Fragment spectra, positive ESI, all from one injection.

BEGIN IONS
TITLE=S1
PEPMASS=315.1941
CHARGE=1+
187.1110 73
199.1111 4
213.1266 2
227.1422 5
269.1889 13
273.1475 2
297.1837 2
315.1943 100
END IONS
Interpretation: C20H26O3, seen as [M+H]+. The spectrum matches 1,4a-dimethyl-9-oxo-7-propan-2-yl-3,4,10,10a-tetrahydro-2H-phenanthrene-1-carboxylic acid, CC(C)c1ccc2c(c1)C(=O)CC1C(C)(C(=O)O)CCCC21C (MSI level 2). Belongs to Prenol lipids. RT = 549 s.
Fragment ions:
315.1943 = C20H27O3+ precursor
273.1475 = C17H21O3+ (C3H6 lost)
269.1889 = C19H25O+ (CH2O2 lost)
227.1422 = C16H19O+ (C4H8O2 lost)
213.1266 = C15H17O+
199.1111 = C14H15O+
187.1110 = C13H15O+

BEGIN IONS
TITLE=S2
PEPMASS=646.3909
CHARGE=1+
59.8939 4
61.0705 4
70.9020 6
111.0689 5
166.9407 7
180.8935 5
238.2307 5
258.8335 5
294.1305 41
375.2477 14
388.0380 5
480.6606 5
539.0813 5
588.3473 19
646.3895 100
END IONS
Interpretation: Unknown. RT = 571 s

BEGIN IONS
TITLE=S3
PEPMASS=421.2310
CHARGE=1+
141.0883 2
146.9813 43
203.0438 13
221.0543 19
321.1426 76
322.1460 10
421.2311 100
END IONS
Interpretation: C18H39NaO7P+; most likely C18H39O7P as [M+Na]+. No structure assigned. Class: Organic phosphoric acids and derivatives. Estimated probability 1.00. RT = 574 s.
Fragment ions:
421.2311 = C18H39NaO7P+ precursor
321.1426 = C12H27NaO6P+
221.0543 = C6H15NaO5P+
203.0438 = C6H13NaO4P+
146.9813 = C2H5NaO4P+
Ranked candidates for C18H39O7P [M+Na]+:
Tri(butoxyethyl)phosphate, CCCCOCCOP(=O)(OCCOCCCC)OCCOCCCC 17%
not listed 83%

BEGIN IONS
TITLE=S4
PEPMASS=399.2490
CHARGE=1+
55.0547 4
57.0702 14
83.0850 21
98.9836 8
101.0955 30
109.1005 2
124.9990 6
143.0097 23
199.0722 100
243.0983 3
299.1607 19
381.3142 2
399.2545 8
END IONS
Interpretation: Tri(butoxyethyl)phosphate, C18H39O7P, [M+H]+, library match (level 2). SMILES CCCCOCCOP(=O)(OCCOCCCC)OCCOCCCC. Class: Organic phosphoric acids and derivatives. RT = 576 s.
Fragment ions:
299.1607 = C12H28O6P+
243.0983 = C8H20O6P+
199.0722 = C6H16O5P+
143.0097 = C2H8O5P+
124.9990 = C2H6O4P+
101.0955 = C6H13O+
98.9836 = H4O4P+
83.0850 = C6H11+
57.0702 = C4H9+

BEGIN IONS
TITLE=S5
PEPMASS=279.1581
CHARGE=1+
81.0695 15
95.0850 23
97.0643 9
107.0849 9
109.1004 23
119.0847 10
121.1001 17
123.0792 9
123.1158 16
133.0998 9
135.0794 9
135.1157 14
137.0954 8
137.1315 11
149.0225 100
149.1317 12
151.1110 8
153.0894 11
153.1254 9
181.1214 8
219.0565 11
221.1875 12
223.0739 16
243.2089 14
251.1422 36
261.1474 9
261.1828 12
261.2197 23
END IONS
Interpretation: Composition C16H23O4+; not identified further. Class: Benzene and substituted derivatives. Estimated probability 1.00. RT = 583 s.
Fragment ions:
261.1474 = C16H21O3+ (H2O lost)
181.1214 = C11H17O2+ (C5H6O2 lost)
153.0894 = C9H13O2+
151.1110 = C10H15O+
149.1317 = C11H17+
149.0225 = C8H5O3+
137.1315 = C10H17+
137.0954 = C9H13O+
135.1157 = C10H15+
135.0794 = C9H11O+
133.0998 = C10H13+
123.1158 = C9H15+
123.0792 = C8H11O+
121.1001 = C9H13+
119.0847 = C9H11+
109.1004 = C8H13+
107.0849 = C8H11+
97.0643 = C6H9O+
95.0850 = C7H11+
81.0695 = C6H9+

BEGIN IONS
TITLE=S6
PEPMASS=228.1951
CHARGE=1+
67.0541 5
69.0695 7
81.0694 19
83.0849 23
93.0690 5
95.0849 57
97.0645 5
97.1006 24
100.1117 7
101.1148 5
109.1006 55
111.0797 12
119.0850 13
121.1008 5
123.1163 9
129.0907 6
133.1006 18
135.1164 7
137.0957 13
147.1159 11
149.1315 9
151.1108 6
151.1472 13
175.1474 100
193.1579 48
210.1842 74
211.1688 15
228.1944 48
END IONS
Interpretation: Composition C13H26NO2+; not identified further. Class: Fatty Acyls. Estimated probability 1.00. RT = 644 s.
Fragment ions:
228.1944 = C13H26NO2+ precursor
211.1688 = C13H23O2+ (NH3 lost)
210.1842 = C13H24NO+ (H2O lost)
193.1579 = C13H21O+ (H2O + NH3 lost)
175.1474 = C13H19+ (2 H2O + NH3 lost)
151.1472 = C11H19+ (C2H7NO2 lost)
151.1108 = C10H15O+ (C3H11NO lost)
149.1315 = C11H17+ (C2H9NO2 lost)
147.1159 = C11H15+ (C2H11NO2 lost)
135.1164 = C10H15+ (C3H11NO2 lost)
133.1006 = C10H13+ (C3H13NO2 lost)
129.0907 = C7H13O2+ (C6H13N lost)
123.1163 = C9H15+
121.1008 = C9H13+
119.0850 = C9H11+
111.0797 = C7H11O+
109.1006 = C8H13+
100.1117 = C6H14N+
97.1006 = C7H13+
97.0645 = C6H9O+
95.0849 = C7H11+
93.0690 = C7H9+
83.0849 = C6H11+
81.0694 = C6H9+
69.0695 = C5H9+
67.0541 = C5H7+

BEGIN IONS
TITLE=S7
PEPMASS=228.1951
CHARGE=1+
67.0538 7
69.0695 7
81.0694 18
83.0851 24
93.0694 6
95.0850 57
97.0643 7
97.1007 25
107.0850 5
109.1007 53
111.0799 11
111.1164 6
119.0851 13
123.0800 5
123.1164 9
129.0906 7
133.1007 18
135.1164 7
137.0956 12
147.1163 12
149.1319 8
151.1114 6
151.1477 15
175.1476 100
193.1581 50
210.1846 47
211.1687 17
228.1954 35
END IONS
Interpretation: Composition C13H26NO2+; not identified further. Class: Fatty Acyls. Estimated probability 1.00. RT = 646 s.
Fragment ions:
228.1954 = C13H26NO2+ precursor
211.1687 = C13H23O2+ (NH3 lost)
210.1846 = C13H24NO+ (H2O lost)
193.1581 = C13H21O+ (H2O + NH3 lost)
175.1476 = C13H19+ (2 H2O + NH3 lost)
151.1477 = C11H19+ (C2H7NO2 lost)
151.1114 = C10H15O+ (C3H11NO lost)
149.1319 = C11H17+ (C2H9NO2 lost)
147.1163 = C11H15+ (C2H11NO2 lost)
135.1164 = C10H15+ (C3H11NO2 lost)
133.1007 = C10H13+ (C3H13NO2 lost)
129.0906 = C7H13O2+ (C6H13N lost)
123.1164 = C9H15+
123.0800 = C8H11O+
119.0851 = C9H11+
111.1164 = C8H15+
111.0799 = C7H11O+
109.1007 = C8H13+
107.0850 = C8H11+
97.1007 = C7H13+
97.0643 = C6H9O+
95.0850 = C7H11+
93.0694 = C7H9+
83.0851 = C6H11+
81.0694 = C6H9+
69.0695 = C5H9+
67.0538 = C5H7+

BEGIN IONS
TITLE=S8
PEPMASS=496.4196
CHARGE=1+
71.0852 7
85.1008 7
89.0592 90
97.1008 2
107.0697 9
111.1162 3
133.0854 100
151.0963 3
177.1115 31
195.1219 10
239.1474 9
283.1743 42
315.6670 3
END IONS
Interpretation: C26H58NO7+; most likely C26H54O7 as [M+NH4]+. No structure assigned. Class: Organooxygen compounds. Estimated probability 0.90. RT = 653 s.
Fragment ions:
283.1743 = C12H27O7+
239.1474 = C10H23O6+
195.1219 = C8H19O5+
107.0697 = C4H11O3+
85.1008 = C6H13+
71.0852 = C5H11+
Ranked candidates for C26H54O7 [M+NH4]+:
3,6,9,12,15,18-Hexaoxadotriacontan-1-ol, CCCCCCCCCCCCCCOCCOCCOCCOCCOCCOCCO 30%
CCCCCCCCCCCCC(C)OCCOCCOCCOCCOCCOCCO (in silico) 7%
not listed 63%

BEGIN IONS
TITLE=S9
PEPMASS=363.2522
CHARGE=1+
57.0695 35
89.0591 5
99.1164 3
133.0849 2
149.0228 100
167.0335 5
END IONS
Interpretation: C22H35O4+; most likely C22H34O4 as [M+H]+. No structure assigned. Class: Benzene and substituted derivatives. Estimated probability 0.96. RT = 654 s.
Fragment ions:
167.0335 = C8H7O4+
149.0228 = C8H5O3+
57.0695 = C4H9+
Ranked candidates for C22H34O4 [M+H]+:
Diisoheptyl phthalate, CC(C)CCCCOC(=O)c1ccccc1C(=O)OCCCCC(C)C 20%
Diheptyl phthalate, CCCCCCCOC(=O)c1ccccc1C(=O)OCCCCCCC 20%
bis(2,4-dimethylpentan-3-yl) benzene-1,2-dicarboxylate, CC(C)C(OC(=O)c1ccccc1C(=O)OC(C(C)C)C(C)C)C(C)C 5%
not listed 55%

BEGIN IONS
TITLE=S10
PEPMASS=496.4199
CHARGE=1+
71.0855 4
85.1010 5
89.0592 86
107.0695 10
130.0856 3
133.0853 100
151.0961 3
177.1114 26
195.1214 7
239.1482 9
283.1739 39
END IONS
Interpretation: C26H58NO7+; most likely C26H54O7 as [M+NH4]+. No structure assigned. Class: Organooxygen compounds. Estimated probability 0.91. RT = 655 s.
Fragment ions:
283.1739 = C12H27O7+
239.1482 = C10H23O6+
195.1214 = C8H19O5+
107.0695 = C4H11O3+
85.1010 = C6H13+
71.0855 = C5H11+
Ranked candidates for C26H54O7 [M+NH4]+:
3,6,9,12,15,18-Hexaoxadotriacontan-1-ol, CCCCCCCCCCCCCCOCCOCCOCCOCCOCCOCCO 30%
CCCCCCCCCCCCC(C)OCCOCCOCCOCCOCCOCCO (in silico) 7%
not listed 63%

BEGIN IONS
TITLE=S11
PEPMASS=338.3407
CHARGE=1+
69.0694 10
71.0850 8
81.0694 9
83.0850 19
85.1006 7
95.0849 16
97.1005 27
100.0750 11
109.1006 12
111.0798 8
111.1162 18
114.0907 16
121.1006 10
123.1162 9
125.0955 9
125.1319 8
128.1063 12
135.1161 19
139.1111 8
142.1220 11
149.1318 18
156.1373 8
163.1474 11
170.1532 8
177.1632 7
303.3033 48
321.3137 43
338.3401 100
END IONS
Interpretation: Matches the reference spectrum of FA 22:1 amide: C22H43NO, ion [M+H]+. Belongs to fatty acid amide. RT = 691 s.
Fragment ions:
338.3401 = C22H44NO+ precursor
321.3137 = C22H41O+ (NH3 lost)
303.3033 = C22H39+ (H2O + NH3 lost)
177.1632 = C13H21+
170.1532 = C10H20NO+
163.1474 = C12H19+
156.1373 = C9H18NO+
149.1318 = C11H17+
142.1220 = C8H16NO+
139.1111 = C9H15O+
135.1161 = C10H15+
128.1063 = C7H14NO+
125.1319 = C9H17+
125.0955 = C8H13O+
123.1162 = C9H15+
121.1006 = C9H13+
114.0907 = C6H12NO+
111.1162 = C8H15+
111.0798 = C7H11O+
109.1006 = C8H13+
100.0750 = C5H10NO+
97.1005 = C7H13+
95.0849 = C7H11+
85.1006 = C6H13+
83.0850 = C6H11+
81.0694 = C6H9+
71.0850 = C5H11+
69.0694 = C5H9+

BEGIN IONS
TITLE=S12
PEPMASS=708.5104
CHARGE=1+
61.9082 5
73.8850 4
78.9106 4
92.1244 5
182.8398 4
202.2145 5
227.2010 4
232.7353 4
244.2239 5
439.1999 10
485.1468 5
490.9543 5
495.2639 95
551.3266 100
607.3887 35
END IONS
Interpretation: No confident match or formula. RT = 755 s

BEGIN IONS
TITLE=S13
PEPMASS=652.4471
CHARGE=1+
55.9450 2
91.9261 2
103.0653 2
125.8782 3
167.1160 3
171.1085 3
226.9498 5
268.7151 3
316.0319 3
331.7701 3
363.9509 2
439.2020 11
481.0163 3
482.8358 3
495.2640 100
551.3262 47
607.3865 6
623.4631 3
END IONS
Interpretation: Unknown. RT = 765 s

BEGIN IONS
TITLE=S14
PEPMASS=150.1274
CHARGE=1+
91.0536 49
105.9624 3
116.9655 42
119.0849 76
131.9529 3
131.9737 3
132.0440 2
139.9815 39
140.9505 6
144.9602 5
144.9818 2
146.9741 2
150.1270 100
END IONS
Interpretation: Composition C10H16N+; not identified further. Class: Benzene and substituted derivatives. Estimated probability 1.00. RT = 861 s.
Fragment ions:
150.1270 = C10H16N+ precursor
119.0849 = C9H11+ (CH5N lost)
91.0536 = C7H7+ (C3H9N lost)

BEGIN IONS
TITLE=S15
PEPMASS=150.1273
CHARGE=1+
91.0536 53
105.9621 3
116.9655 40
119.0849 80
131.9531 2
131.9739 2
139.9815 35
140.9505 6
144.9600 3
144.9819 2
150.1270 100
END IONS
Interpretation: Composition C10H16N+; not identified further. Class: Benzene and substituted derivatives. Estimated probability 1.00. RT = 864 s.
Fragment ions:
150.1270 = C10H16N+ precursor
119.0849 = C9H11+ (CH5N lost)
91.0536 = C7H7+ (C3H9N lost)

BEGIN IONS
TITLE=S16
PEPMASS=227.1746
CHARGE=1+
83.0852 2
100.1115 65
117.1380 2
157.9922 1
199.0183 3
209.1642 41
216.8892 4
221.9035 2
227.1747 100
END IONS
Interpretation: Composition C12H23N2O2+; not identified further. Estimated probability 1.00. RT = 869 s.
Fragment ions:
227.1747 = C12H23N2O2+ precursor
209.1642 = C12H21N2O+ (H2O lost)
100.1115 = C6H14N+

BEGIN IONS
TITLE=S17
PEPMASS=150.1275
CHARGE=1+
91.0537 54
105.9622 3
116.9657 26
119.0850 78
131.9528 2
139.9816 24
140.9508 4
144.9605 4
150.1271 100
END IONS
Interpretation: Composition C10H16N+; not identified further. Class: Benzene and substituted derivatives. Estimated probability 1.00. RT = 874 s.
Fragment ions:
150.1271 = C10H16N+ precursor
119.0850 = C9H11+ (CH5N lost)
91.0537 = C7H7+ (C3H9N lost)

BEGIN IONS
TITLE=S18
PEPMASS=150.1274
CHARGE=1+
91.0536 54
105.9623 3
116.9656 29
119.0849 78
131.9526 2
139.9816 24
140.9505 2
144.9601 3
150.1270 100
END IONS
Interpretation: Composition C10H16N+; not identified further. Class: Benzene and substituted derivatives. Estimated probability 1.00. RT = 877 s.
Fragment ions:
150.1270 = C10H16N+ precursor
119.0849 = C9H11+ (CH5N lost)
91.0536 = C7H7+ (C3H9N lost)

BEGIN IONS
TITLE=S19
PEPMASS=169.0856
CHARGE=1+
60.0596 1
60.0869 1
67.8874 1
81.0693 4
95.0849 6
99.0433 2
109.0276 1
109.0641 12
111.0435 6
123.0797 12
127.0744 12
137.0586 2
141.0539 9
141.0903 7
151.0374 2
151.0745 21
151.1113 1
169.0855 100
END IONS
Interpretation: C9H13O3+; most likely C9H12O3 as [M+H]+. No structure assigned. Estimated probability 0.84. RT = 882 s.
Fragment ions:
169.0855 = C9H13O3+ precursor
151.0745 = C9H11O2+ (H2O lost)
141.0903 = C8H13O2+ (CO lost)
141.0539 = C7H9O3+ (C2H4 lost)
137.0586 = C8H9O2+ (CH4O lost)
127.0744 = C7H11O2+ (C2H2O lost)
123.0797 = C8H11O+ (CH2O2 lost)
111.0435 = C6H7O2+ (C3H6O lost)
109.0641 = C7H9O+ (C2H4O2 lost)
109.0276 = C6H5O2+ (C3H8O lost)
99.0433 = C5H7O2+ (C4H6O lost)
95.0849 = C7H11+ (C2H2O3 lost)
81.0693 = C6H9+ (C3H4O3 lost)
Ranked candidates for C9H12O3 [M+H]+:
3-methyl-2-(3-oxobutyl)-2H-furan-5-one, CC(=O)CCC1OC(=O)C=C1C 11%
3,5-dimethyl-5-(2-oxopropyl)furan-2-one, CC(=O)CC1(C)C=C(C)C(=O)O1 4%
8-oxaspiro[4.5]decane-7,9-dione, O=C1CC2(CCCC2)CC(=O)O1 3%
not listed 82%

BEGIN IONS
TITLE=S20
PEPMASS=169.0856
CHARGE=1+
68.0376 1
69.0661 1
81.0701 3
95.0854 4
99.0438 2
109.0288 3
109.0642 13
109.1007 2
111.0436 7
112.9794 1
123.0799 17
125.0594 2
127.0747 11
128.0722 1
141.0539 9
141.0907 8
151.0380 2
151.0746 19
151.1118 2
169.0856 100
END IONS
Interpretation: C9H13O3+; most likely C9H12O3 as [M+H]+. No structure assigned. Estimated probability 0.84. RT = 884 s.
Fragment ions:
169.0856 = C9H13O3+ precursor
151.0746 = C9H11O2+ (H2O lost)
141.0907 = C8H13O2+ (CO lost)
141.0539 = C7H9O3+ (C2H4 lost)
127.0747 = C7H11O2+ (C2H2O lost)
125.0594 = C7H9O2+ (C2H4O lost)
123.0799 = C8H11O+ (CH2O2 lost)
111.0436 = C6H7O2+ (C3H6O lost)
109.0642 = C7H9O+ (C2H4O2 lost)
109.0288 = C6H5O2+ (C3H8O lost)
99.0438 = C5H7O2+ (C4H6O lost)
95.0854 = C7H11+ (C2H2O3 lost)
81.0701 = C6H9+ (C3H4O3 lost)
Ranked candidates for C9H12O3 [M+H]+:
3-methyl-2-(3-oxobutyl)-2H-furan-5-one, CC(=O)CCC1OC(=O)C=C1C 11%
3,5-dimethyl-5-(2-oxopropyl)furan-2-one, CC(=O)CC1(C)C=C(C)C(=O)O1 4%
8-oxaspiro[4.5]decane-7,9-dione, O=C1CC2(CCCC2)CC(=O)O1 3%
not listed 82%

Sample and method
Source given for the study: environmental samples
Mass spectrometer: LTQ Orbitrap Elite
Preparation in this study: Water extracted by PPL solid-phase extraction; aerosol collected on quartz fiber filters and extracted; LC-MS/MS in positive mode on LTQ Orbitrap Elite.
Latitude and longitude as deposited: 32.87 N, 117.25 W
Setting: coastal air
Material: aerosol
Method: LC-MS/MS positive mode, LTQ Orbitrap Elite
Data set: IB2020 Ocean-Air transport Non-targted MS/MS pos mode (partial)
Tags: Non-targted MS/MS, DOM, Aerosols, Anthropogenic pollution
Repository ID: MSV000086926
